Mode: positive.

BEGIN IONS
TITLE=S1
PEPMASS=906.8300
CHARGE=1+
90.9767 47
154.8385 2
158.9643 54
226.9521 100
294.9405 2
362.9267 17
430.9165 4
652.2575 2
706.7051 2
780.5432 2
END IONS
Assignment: No annotation. Elutes at 706 s.

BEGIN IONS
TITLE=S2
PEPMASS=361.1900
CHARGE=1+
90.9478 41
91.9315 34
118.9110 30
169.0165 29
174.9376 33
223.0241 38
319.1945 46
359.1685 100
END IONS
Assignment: Not annotated. Elutes at 478 s.

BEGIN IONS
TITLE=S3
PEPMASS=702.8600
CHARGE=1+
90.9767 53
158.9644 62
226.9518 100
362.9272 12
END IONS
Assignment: Not annotated. Elutes at 706 s.

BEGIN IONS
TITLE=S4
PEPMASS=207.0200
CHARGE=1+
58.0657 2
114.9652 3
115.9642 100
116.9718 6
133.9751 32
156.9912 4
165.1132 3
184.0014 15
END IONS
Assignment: No confident match or formula. Elutes at 501 s.

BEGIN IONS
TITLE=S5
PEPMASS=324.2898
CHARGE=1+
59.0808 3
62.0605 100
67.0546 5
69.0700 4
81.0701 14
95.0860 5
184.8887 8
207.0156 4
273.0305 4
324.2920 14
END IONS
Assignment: Level 3: NAE 18:2 | C20H37NO2 | [M+H]+. Elutes at 507 s.
Assigned peaks: 62.0605 = C2H8NO+ | 67.0546 = C5H7+ | 81.0701 = C6H9+ | 95.0860 = C7H11+ | 324.2920 = precursor

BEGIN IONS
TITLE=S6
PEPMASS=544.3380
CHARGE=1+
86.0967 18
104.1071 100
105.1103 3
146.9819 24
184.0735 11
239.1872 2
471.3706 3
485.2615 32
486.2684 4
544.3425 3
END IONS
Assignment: Likely formula C26H52NO7P ([M+Na]+, ion C26H52NNaO7P+). Class: Glycerophospholipids. Elutes at 472 s.
Assigned peaks: 86.0967 = C5H12N+ | 104.1071 = C5H14NO+ | 146.9819 = C2H5NaO4P+ | 544.3425 = precursor

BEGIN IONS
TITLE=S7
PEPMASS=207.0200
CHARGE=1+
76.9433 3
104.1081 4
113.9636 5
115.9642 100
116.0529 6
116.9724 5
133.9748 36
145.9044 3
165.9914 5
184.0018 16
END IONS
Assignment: Unknown. Elutes at 471 s.

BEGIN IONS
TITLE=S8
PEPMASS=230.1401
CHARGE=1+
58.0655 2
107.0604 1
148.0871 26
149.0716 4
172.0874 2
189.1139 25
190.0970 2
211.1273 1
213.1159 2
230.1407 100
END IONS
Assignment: The ion is C12H16N5+. Class: Diazines. Elutes at 708 s.
Assigned peaks: 58.0655 = C3H8N+ | 107.0604 = C6H7N2+ | 148.0871 = C8H10N3+ | 172.0874 = C10H10N3+ | 189.1139 = C10H13N4+ | 230.1407 = precursor

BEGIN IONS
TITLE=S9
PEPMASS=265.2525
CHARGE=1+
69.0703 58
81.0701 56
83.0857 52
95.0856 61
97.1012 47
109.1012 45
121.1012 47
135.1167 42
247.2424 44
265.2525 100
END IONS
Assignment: C18H34O2, seen as [M+H-H2O]+: FA 18:1. (fatty acid). Elutes at 492 s.
Assigned peaks: 69.0703 = C5H9+ | 81.0701 = C6H9+ | 83.0857 = C6H11+ | 95.0856 = C7H11+ | 97.1012 = C7H13+ | 109.1012 = C8H13+ | 121.1012 = C9H13+ | 135.1167 = C10H15+ | 247.2424 = C18H31+ | 265.2525 = precursor

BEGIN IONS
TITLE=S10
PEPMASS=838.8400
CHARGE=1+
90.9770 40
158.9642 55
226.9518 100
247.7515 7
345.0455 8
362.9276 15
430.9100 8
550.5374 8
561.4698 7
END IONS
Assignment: No annotation. Elutes at 705 s.

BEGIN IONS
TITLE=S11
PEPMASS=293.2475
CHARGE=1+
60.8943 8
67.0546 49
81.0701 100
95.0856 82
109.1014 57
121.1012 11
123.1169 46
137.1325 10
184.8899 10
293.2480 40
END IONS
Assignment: The ion is C19H33O2+. Class: Fatty Acyls. Elutes at 501 s.
Assigned peaks: 67.0546 = C5H7+ | 81.0701 = C6H9+ | 95.0856 = C7H11+ | 109.1014 = C8H13+ | 121.1012 = C9H13+ | 123.1169 = C9H15+ | 137.1325 = C10H17+ | 293.2480 = precursor

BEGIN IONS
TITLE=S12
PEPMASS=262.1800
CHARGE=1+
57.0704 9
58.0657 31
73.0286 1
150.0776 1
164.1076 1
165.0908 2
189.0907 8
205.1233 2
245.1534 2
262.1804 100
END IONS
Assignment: The ion is C16H24NO2+. Elutes at 707 s.
Assigned peaks: 57.0704 = C4H9+ | 58.0657 = C3H8N+ | 73.0286 = C3H5O2+ | 164.1076 = C10H14NO+ | 165.0908 = C10H13O2+ | 189.0907 = C12H13O2+ | 205.1233 = C13H17O2+ | 245.1534 = C16H21O2+ | 262.1804 = precursor

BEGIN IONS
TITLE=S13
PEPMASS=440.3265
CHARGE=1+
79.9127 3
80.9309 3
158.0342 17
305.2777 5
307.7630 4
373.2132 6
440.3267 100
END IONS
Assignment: No confident match or formula. Elutes at 482 s.

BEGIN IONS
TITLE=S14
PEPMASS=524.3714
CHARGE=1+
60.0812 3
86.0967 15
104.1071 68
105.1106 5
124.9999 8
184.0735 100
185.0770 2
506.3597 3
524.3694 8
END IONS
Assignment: Fragments are those of a lysophosphatidylcholine. Mass fits LPC 18:0, C26H54NO7P, as [M+H]+. The spectrum gives chain length, not branching or attachment site. Elutes at 500 s.
Assigned peaks: 86.0967 = C5H12N+ | 104.1071 = C5H14NO+ | 124.9999 = C2H6O4P+ | 184.0735 = C5H15NO4P+ | 524.3694 = precursor

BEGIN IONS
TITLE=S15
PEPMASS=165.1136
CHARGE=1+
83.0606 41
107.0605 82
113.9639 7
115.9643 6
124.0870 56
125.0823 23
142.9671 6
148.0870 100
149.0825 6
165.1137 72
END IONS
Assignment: The ion is C8H13N4+. Elutes at 708 s.
Assigned peaks: 83.0606 = C4H7N2+ | 107.0605 = C6H7N2+ | 124.0870 = C6H10N3+ | 125.0823 = C5H9N4+ | 148.0870 = C8H10N3+ | 149.0825 = C7H9N4+ | 165.1137 = precursor

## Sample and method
Source: Mus musculus
Instrument: Q Exactive
Preparation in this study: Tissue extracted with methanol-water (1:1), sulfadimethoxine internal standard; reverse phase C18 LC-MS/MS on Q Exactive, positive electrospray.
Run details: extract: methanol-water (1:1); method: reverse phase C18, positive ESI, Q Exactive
Data set: ABX 3D Mouse Plates 1-16
